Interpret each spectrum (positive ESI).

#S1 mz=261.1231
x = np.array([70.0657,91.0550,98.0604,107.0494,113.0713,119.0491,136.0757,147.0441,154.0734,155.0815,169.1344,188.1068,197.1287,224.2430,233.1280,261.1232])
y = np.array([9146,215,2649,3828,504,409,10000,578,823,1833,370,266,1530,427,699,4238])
ion = ["C4H8N+ pyrrolinium (proline/pyrrolidine immonium)","","C5H8NO+","C7H7O+ hydroxybenzyl","C5H9N2O+","C8H7O+","C8H10NO+ tyrosine immonium","C9H7O2+","","C7H11N2O2+ (piece *C1N=C(O)C2CCCN2C1=O)","","C12H14NO+","","","C13H17N2O2+","precursor"]
What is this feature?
Neutral formula C14H16N2O3 ([M+H]+); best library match cyclo(tyrosyl-prolyl), SMILES O=C1C(Cc2ccc(O)cc2)N=C(O)C2CCCN12. Belongs to Carboxylic acids and derivatives. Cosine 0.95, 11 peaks. RT 0.7 min.

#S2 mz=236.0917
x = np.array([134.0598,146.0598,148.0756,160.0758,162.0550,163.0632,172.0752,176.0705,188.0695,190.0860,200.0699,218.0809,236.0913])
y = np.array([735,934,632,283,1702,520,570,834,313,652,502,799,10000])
ion = ["C8H8NO+","C9H8NO+","C9H10NO+","C10H10NO+","C9H8NO2+","C9H9NO2+•","C11H10NO+","C10H10NO2+","","C11H12NO2+","","C12H12NO3+","precursor"]
Which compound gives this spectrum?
C12H14NO4+; most likely C12H13NO4 as [M+H]+. No structure assigned. RT 0.6 min.

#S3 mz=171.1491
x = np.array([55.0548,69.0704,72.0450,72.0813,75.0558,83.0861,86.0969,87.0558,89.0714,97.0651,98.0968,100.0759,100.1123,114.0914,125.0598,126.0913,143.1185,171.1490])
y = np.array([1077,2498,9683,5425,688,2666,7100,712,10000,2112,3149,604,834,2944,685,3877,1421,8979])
ion = ["C4H7+","C5H9+","C3H6NO+","C4H10N+","C2H7N2O+","C6H11+","C5H12N+","C3H7N2O+","C3H9N2O+","C6H9O+","C6H12N+","C5H10NO+","C6H14N+","C6H12NO+","","C7H12NO+","C7H15N2O+","precursor"]
Which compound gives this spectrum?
C9H19N2O+; most likely C9H18N2O as [M+H]+. No structure assigned. RT 0.6 min.
Ranked candidates for C9H18N2O [M+H]+: 3-Cyclohexyl-1,1-dimethylurea, CN(C)C(=O)NC1CCCCC1: 0.36; something else: 0.64

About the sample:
Listed for the study as a whole: Botrytis cinerea, Bacillus subtilis
Acquired on: Q Exactive HF
Study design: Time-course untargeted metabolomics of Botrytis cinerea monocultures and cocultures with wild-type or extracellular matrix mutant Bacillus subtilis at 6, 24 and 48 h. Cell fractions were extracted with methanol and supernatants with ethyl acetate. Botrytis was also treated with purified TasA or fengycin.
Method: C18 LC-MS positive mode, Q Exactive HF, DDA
Title: Botrytis-Bacillus - Interaction
